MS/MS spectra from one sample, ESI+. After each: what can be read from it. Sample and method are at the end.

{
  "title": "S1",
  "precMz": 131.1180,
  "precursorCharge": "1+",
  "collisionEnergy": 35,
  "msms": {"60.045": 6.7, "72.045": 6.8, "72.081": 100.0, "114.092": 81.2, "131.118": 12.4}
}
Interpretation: The ion is C6H15N2O+. Likely class: Carboximidic acids and derivatives. Confidence 1.00. Retention 51 s.
Peak assignments: 60.045 = C2H6NO+ loss of C4H9N; 72.045 = C3H6NO+ loss of C3H9N; 72.081 = C4H10N+ loss of C2H5NO; 114.092 = C6H12NO+ loss of NH3; 131.118 = precursor

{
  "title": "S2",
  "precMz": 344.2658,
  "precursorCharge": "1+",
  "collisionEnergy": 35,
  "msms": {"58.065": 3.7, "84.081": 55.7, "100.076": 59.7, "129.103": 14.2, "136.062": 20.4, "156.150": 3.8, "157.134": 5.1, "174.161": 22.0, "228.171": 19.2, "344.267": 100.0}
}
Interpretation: Level 4: C16H33N5O3 | [M+H]+. Retention 51 s.
Peak assignments: 58.065 = C3H8N+; 84.081 = C5H10N+; 100.076 = C5H10NO+; 129.103 = C6H13N2O+; 136.062 = C5H6N5+; 156.150 = C8H18N3+; 157.134 = C8H17N2O+; 174.161 = C8H20N3O+; 228.171 = C11H22N3O2+; 344.267 = precursor

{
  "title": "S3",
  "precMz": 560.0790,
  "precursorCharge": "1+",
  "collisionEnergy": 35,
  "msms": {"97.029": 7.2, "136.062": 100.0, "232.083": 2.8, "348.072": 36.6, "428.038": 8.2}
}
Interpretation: [M+H]+ of C15H23N5O14P2: Adenosine 5'-diphosphoribose, Nc1ncnc2c1ncn2C1OC(COP(=O)(O)OP(=O)(O)OCC(O)C(O)C(O)C=O)C(O)C1O, or an isomer much like it. Likely class: Purine nucleotides. Confidence 1.00. Retention 51 s.
Peak assignments: 97.029 = C5H5O2+; 136.062 = C5H6N5+; 428.038 = C10H16N5O10P2+
Candidates for C15H23N5O14P2 [M+H]+, with the chance of each: Adenosine 5'-diphosphoribose, Nc1ncnc2c1ncn2C1OC(COP(=O)(O)OP(=O)(O)OCC2OC(O)C(O)C2O)C(O)C1O 13%; not listed 87%

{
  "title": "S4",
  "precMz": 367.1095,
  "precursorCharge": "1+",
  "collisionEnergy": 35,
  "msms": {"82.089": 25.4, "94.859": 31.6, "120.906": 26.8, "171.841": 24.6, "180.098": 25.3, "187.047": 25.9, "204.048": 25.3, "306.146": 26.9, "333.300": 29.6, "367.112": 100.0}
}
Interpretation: Not annotated. Retention 55 s.

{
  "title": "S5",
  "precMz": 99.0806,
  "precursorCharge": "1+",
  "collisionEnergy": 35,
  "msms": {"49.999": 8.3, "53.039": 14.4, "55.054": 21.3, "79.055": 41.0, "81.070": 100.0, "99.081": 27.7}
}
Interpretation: C6H11O+; most likely C6H10O as [M+H]+. No structure assigned. Confidence 0.77. Retention 61 s.
Peak assignments: 53.039 = C4H5+ loss of C2H6O; 55.054 = C4H7+ loss of C2H4O; 81.070 = C6H9+ loss of H2O; 99.081 = precursor
Candidates for C6H10O [M+H]+, with the chance of each: Cyclohexanone, O=C1CCCCC1 21%; 3-methylcyclopentanone, CC1CCC(=O)C1 8%; 4-hexen-3-one, CC=CC(=O)CC 7%; not listed 64%

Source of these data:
Organism: Vibrio cholerae
MS platform: Thermo Fusion Orbitrap
Study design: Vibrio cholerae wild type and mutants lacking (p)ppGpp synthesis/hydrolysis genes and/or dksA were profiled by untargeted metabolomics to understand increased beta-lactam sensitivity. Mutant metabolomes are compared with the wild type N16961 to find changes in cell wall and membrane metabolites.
Method: rp pos
Material: bacterial cells
Strain: N16961 background
This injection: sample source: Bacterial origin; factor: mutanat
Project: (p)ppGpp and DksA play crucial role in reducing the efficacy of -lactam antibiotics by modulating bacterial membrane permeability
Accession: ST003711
